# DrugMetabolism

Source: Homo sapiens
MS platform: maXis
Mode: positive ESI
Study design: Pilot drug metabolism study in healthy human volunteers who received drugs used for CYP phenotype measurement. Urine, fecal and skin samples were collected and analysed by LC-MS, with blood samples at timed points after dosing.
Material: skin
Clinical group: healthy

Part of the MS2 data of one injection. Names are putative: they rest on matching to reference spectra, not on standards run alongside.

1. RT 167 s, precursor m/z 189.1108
≤ 25 %: 83.0807,97.0981,101.0939,104.9966,107.0836 [C8H11+ (loss of CH6O4)],109.0976,126.0959,135.0766,143.1075 [C8H15O2+ (loss of CH2O2)],153.0878,176.0651. > 25 %: 125.0924,171.1014 [C9H15O3+ (loss of H2O)],189.1115 [C9H17O4+ (precursor)].
Identity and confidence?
Putatively Azelaic acid (C9H16O4, [M+H]+): O=C(O)CCCCCCCC(=O)O Shorthand FA 9:1;O2.

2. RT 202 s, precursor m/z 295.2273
≤ 25 %: 93.0659,95.0823,99.0743,107.0819,113.0924,123.1102,125.0930,133.0983,139.1099 [C9H15O+],141.1168,147.0457,149.1281,151.1128 [C10H15O+],159.1112,161.1276,165.1289,169.1167,171.1132,179.1150,179.1427 [C12H19O+],181.1236,185.0898,189.1095,191.1443,209.1146 [C12H17O3+ (loss of C6H14)],219.1416,231.2081 [C17H27+ (loss of CH2O2 + H2O)],249.2139,250.1488,250.2233,259.2053 [C18H27O+ (loss of 2 H2O)],278.2230,280.2227. > 25 %: 163.1123 [C11H15O+],277.2173 [C18H29O2+ (loss of H2O)],295.2272 [C18H31O3+ (precursor)].
Which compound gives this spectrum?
Ion formula C18H31O3+; adduct and structure open.

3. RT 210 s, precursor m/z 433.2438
≤ 25 %: 125.0921,135.0412,158.0965,171.1015 [C9H15O3+],181.0909,189.1101 [C9H17O4+],190.1103,211.1123,227.1995 [C14H27O2+],228.1303,229.1183,235.1305 [C14H19O3+],236.1356,236.9432,241.1519,246.1397,247.1495,265.1112,273.1795,297.1504,302.1417,313.1728,317.1373 [C18H21O5+],337.0586,392.1629,397.1870,398.2379,416.2376,417.2353,429.6606,431.2050,431.2515. > 25 %: 227.1267 [C12H19O4+],245.1383 [C12H21O5+],397.2220 [C21H33O7+ (loss of 2 H2O)],415.2337 [C21H35O8+ (loss of H2O)].
What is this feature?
Ion formula probably C21H37O9+.

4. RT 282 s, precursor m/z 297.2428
≤ 25 %: 81.0653,82.0668,83.0780,95.0812,109.0973,123.1146 [C9H15+],127.1073,135.1156 [C10H15+],137.1283,139.1093,147.1139,153.1267 [C10H17O+],155.1407 [C10H19O+],165.1281,170.1250,195.1337,209.1530 [C13H21O2+ (loss of C5H12O)],251.2377 [C17H31O+ (loss of CH2O2)],261.2211 [C18H29O+ (loss of 2 H2O)],280.2370,297.2441 [C18H33O3+ (precursor)]. > 25 %: 169.1202 [C10H17O2+],279.2328 [C18H31O2+ (loss of H2O)].
Identity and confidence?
Ion formula C18H33O3+; adduct and structure open.

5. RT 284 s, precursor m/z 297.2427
≤ 25 %: 81.0656,95.0819,109.0980,121.0974,123.1139,135.1138,141.1255 [C9H17O+],153.0913,153.1255 [C10H17O+],169.1571 [C11H21O+],184.1407,233.2269 [C17H29+ (loss of CH2O2 + H2O)],243.2098 [C18H27+ (loss of 3 H2O)],252.2395,261.2214 [C18H29O+ (loss of 2 H2O)],262.2230,280.2350,297.2395 [C18H33O3+ (precursor)]. > 25 %: 183.1367 [C11H19O2+],251.2365 [C17H31O+ (loss of CH2O2)],279.2325 [C18H31O2+ (loss of H2O)].
Identity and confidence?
Ion C18H33O3+, likely [M+H]+ of C18H32O3; structure open.

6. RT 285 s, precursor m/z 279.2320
≤ 25 %: 81.0667,83.0800,93.0641,95.0817,107.0813,109.1018 [C8H13+],119.0856 [C9H11+],121.0996 [C9H13+],122.1028,123.1136,125.1311 [C9H17+],135.0782 [C9H11O+],149.0207,149.0963 [C10H13O+],151.1078,151.1462 [C11H19+],153.0819,154.1303,161.1288,163.1380,167.1395,177.1294,179.1775 [C13H23+],181.1247,181.1546,191.1809,233.2243 [C17H29+ (loss of CH2O2)],251.2382 [C17H31O+ (loss of CO)],252.2419,261.1789,263.2010 [C17H27O2+ (loss of CH4)],276.1142. > 25 %: 135.1143,153.1253 [C10H17O+],261.2214 [C18H29O+ (loss of H2O)],279.2307 [C18H31O2+ (precursor)].
What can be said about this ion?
Ion formula C18H31O2+; adduct and structure open.

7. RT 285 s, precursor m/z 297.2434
≤ 25 %: 81.0643,83.0827,93.0641,95.0816,99.0786,109.0988,113.0954 [C7H13O+],121.0972,123.1127,135.0768,135.1152 [C10H15+],136.1150,149.1307 [C11H17+],151.1463 [C11H19+],154.1257,161.1321,165.1248,167.1062 [C10H15O2+],169.1572 [C11H21O+],177.1590,181.1570 [C12H21O+],183.1372 [C11H19O2+],195.1470,217.1930,219.2121 [C16H27+ (loss of C2H6O3)],233.2265 [C17H29+ (loss of CH2O2 + H2O)],234.2280,243.2110 [C18H27+ (loss of 3 H2O)],251.2357 [C17H31O+ (loss of CH2O2)],252.2420,261.2191 [C18H29O+ (loss of 2 H2O)],280.2382,297.2442 [C18H33O3+ (precursor)]. > 25 %: 153.1256 [C10H17O+],279.2318 [C18H31O2+ (loss of H2O)].
Which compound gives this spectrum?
Ion C18H33O3+, likely [M+H]+ of C18H32O3; structure open.

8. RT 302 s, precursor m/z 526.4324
≤ 25 %: 85.0969,89.0552,113.1289,117.0919,127.1458,177.1114,178.1149,183.2100 [C13H27+],221.1381,227.2384,239.1484,271.2619 [C17H35O2+],283.1741 [C12H27O7+],315.2922,328.2054,465.3804 [C25H53O7+ (loss of C2H7NO)],511.4108. > 25 %: 133.0834,327.2026 [C14H31O8+],509.4045 [C27H57O8+ (loss of NH3)],510.4077,526.4315 [C27H60NO8+ (precursor)].
Best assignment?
Ion C27H60NO8+, likely [M+NH4]+ of C27H56O8; structure open.
Chance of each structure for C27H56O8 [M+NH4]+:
CCCCCCCCCCCCCOCCOCCOCCOCCOCCOCCOCCO (0.23)
CC(C)CCCCCCCCCCOCCOCCOCCOCCOCCOCCOCCO (0.16)
other (0.61)

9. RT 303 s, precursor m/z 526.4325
≤ 25 %: 85.0972,89.0560,99.1121,113.1300,127.1446,134.0869,177.1107,178.1115,183.2095 [C13H27+],184.2118,221.1387,227.2366 [C15H31O+],239.1490 [C10H23O6+],265.1631 [C12H25O6+],271.2639 [C17H35O2+],283.1754 [C12H27O7+],315.2908,328.2072,465.3786 [C25H53O7+ (loss of C2H7NO)],466.3947,511.4112. > 25 %: 133.0834,327.2003 [C14H31O8+],509.4047 [C27H57O8+ (loss of NH3)],510.4085,526.4319 [C27H60NO8+ (precursor)].
What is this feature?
Ion C27H60NO8+, likely [M+NH4]+ of C27H56O8; structure open. Class: Organooxygen compounds.
Chance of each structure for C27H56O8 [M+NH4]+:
CCCCCCCCCCCCCOCCOCCOCCOCCOCCOCCOCCO (0.23)
CC(C)CCCCCCCCCCOCCOCCOCCOCCOCCOCCOCCO (0.16)
other (0.61)

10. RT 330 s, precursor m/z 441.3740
≤ 25 %: 95.0813,107.0787,109.0965,111.1108,133.0983,135.1137,137.1342,145.0971,147.1147 [C11H15+],149.1311 [C11H17+],161.1302 [C12H17+],175.1472 [C13H19+],179.1402,187.1500,191.1779 [C14H23+],203.1780 [C15H23+],205.1591 [C14H21O+],205.1946 [C15H25+],217.1933 [C16H25+],219.1706,219.1987,220.1800,231.2098 [C17H27+],235.1694 [C15H23O2+],269.2241 [C20H29+],277.2186,309.2584 [C23H33+],328.2726,406.3548,425.3372 [C29H45O2+ (loss of CH4)],439.3152,439.3529. > 25 %: 405.3528 [C30H45+ (loss of 2 H2O)],423.3615 [C30H47O+ (loss of H2O)],424.3619,441.3713 [C30H49O2+ (precursor)].
Identity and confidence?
Ion C30H49O2+, likely [M+H]+ of C30H48O2; structure open.

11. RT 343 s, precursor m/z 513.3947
≤ 25 %: 99.1133,119.0825,121.0979,133.0841,138.0894,161.1277,163.1475 [C12H19+],175.1458 [C13H19+],178.1664,190.1667,192.1888,201.1653,204.1838,217.1925 [C16H25+],229.1929 [C17H25+],231.0679,231.2009,249.1871,261.1882,264.2016,305.2441 [C20H33O2+],371.2172 [C23H31O4+],393.3500 [C29H45+],394.3536,454.3757,455.3810,494.4175,497.4016,510.3786. > 25 %: 189.1613 [C14H21+],191.1781 [C14H23+],203.1777 [C15H23+],263.2001 [C17H27O2+],453.3727 [C31H49O2+ (loss of C2H4O2)],511.3946,513.3940 [C33H53O4+ (precursor)].
Best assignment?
Ion formula C33H53O4+; adduct and structure open. Class: Prenol lipids.

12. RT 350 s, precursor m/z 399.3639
≤ 25 %: 95.0839 [C7H11+],107.0819,115.9607,131.0836 [C10H11+],135.1137,151.1306,158.0773,160.1207,163.1063,165.1313,173.1310 [C13H17+],177.1267 [C12H17O+],187.1439,188.1461,189.1634 [C14H21+],191.8747,199.1480 [C15H19+],226.9784,231.1788,233.2231 [C17H29+],241.1915 [C18H25+],255.2095 [C19H27+],260.2321,261.2725,271.2392 [C20H31+],283.2422 [C21H31+],316.9831,379.2879,382.3602,383.3625,384.3255,397.1845. > 25 %: 159.1149 [C12H15+],381.3530 [C28H45+ (loss of H2O)],397.3488,399.3643 [C28H47O+ (precursor)].
What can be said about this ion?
Ion formula probably C28H47O+.

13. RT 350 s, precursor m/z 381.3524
≤ 25 %: 81.0644,83.0804,85.0966,95.0808,97.0965,105.0658,109.0974,111.1119,123.1137,125.1285,131.0831,133.0986,135.1128,145.0992 [C11H13+],147.1161 [C11H15+],149.1286,151.1453,157.0990 [C12H13+],159.1157 [C12H15+],161.1329 [C12H17+],173.1323 [C13H17+],175.1461 [C13H19+],179.1761,185.1324 [C14H17+],199.1482 [C15H19+],201.1619 [C15H21+],207.2107 [C15H27+],213.1631 [C16H21+],215.1786 [C16H23+],227.1765 [C17H23+],241.1968,255.2113 [C19H27+],261.2603,275.2709 [C20H35+],287.2751 [C21H35+ (loss of C7H10)]. > 25 %: 381.3527 [C28H45+ (precursor)].
Which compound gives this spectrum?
Ion formula C28H45+; adduct and structure open.

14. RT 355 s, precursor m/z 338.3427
≤ 25 %: 83.0808,95.0796,97.0971,100.0708,109.0995 [C8H13+],111.1132,114.0887,121.0976,123.1135,125.0946 [C8H13O+],125.1306 [C9H17+],128.1051 [C7H14NO+],135.1135,139.1096 [C9H15O+],139.1457,142.1200,149.1298,153.1259 [C10H17O+],156.1364 [C9H18NO+],163.1469 [C12H19+],167.1414 [C11H19O+],170.1508,177.1632 [C13H21+],181.1556,184.1745,198.1834 [C12H24NO+],209.1900 [C14H25O+],226.2163 [C14H28NO+],240.2259,254.2538,282.2771 [C18H36NO+ (loss of C4H8)],303.3054 [C22H39+ (loss of H2O + NH3)],304.3043,321.3150 [C22H41O+ (loss of NH3)],322.3195. > 25 %: 338.3421 [C22H44NO+ (precursor)].
What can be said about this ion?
Ion C22H44NO+, likely [M+H]+ of C22H43NO; structure open.

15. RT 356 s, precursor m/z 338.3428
≤ 25 %: 81.0645,83.0813,85.0970,95.0812,97.0963,100.0714,109.0974,111.0779,111.1129,114.0898 [C6H12NO+],121.0995 [C9H13+],123.1151 [C9H15+],125.1274,128.1046,135.1131,137.1274,142.1190,149.1320 [C11H17+],156.1368 [C9H18NO+],163.1466 [C12H19+],167.1416 [C11H19O+],177.1614 [C13H21+],184.1672 [C11H22NO+],198.1835 [C12H24NO+],212.2005 [C13H26NO+],226.2161 [C14H28NO+],240.2328 [C15H30NO+ (loss of C7H14)],254.2476 [C16H32NO+ (loss of C6H12)],268.2636 [C17H34NO+ (loss of C5H10)],282.2772 [C18H36NO+ (loss of C4H8)],296.2943 [C19H38NO+ (loss of C3H6)],303.3047 [C22H39+ (loss of H2O + NH3)],304.3084,321.3164 [C22H41O+ (loss of NH3)],322.3192. > 25 %: 338.3432 [C22H44NO+ (precursor)].
Which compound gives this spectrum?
Lipid FA 22:1 amide (C22H43NO, [M+H]+); chains and positions are not fixed.

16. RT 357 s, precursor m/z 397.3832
≤ 25 %: 81.0643,83.0791,95.0817,109.0958,123.0004,133.0950,135.1144,145.0981,146.9571,147.1152 [C11H15+],149.1325 [C11H17+],159.1138,161.1311 [C12H17+],163.1446,165.1676,175.1456 [C13H19+],189.1630 [C14H21+],201.1627 [C15H21+],203.1783 [C15H23+],215.1777 [C16H23+],221.2295,229.1953 [C17H25+],235.2451,243.2096 [C18H27+],257.2287,261.2583 [C19H33+],273.2553 [C20H33+],287.2692 [C21H35+],299.2687,301.2853 [C22H37+ (loss of C7H12)],315.3110,327.3072,345.9881,395.3112,395.3656. > 25 %: 397.3838 [C29H49+ (precursor)].
Best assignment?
Ion formula C29H49+; adduct and structure open.

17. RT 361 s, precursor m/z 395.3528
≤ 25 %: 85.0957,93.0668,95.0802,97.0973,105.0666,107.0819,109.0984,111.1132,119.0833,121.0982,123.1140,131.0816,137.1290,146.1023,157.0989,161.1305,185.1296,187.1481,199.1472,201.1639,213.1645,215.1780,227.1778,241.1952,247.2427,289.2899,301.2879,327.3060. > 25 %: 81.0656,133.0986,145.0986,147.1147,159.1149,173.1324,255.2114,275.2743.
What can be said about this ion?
Unknown.

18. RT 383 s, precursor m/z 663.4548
≤ 25 %: 87.0382,99.0773,101.0932,108.0814,115.0734,117.0880,137.1044,159.1374,166.1255,175.1325,217.1769,233.1745,234.1860,262.1956,291.2170,327.0802,357.2540,383.1416 [C22H24O4P+],401.3001,439.2058 [C26H32O4P+],440.2022,496.2712,497.2729,552.3312,553.3310,609.4023 [C38H58O4P+ (loss of C4H6)],661.4470,661.5165. > 25 %: 495.2652 [C30H40O4P+],551.3286 [C34H48O4P+],607.3907 [C38H56O4P+ (loss of C4H8)],608.3925,663.4540.
Identity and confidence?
Formula C42H63O4P, ion [M+H]+. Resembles Tris(2,4-di-tert-butylphenyl)phosphate (CC(C)(C)c1ccc(OP(=O)(Oc2ccc(C(C)(C)C)cc2C(C)(C)C)Oc2ccc(C(C)(C)C)cc2C(C)(C)C)c(C(C)(C)C)c1) but not peak for peak; possibly an isomer.
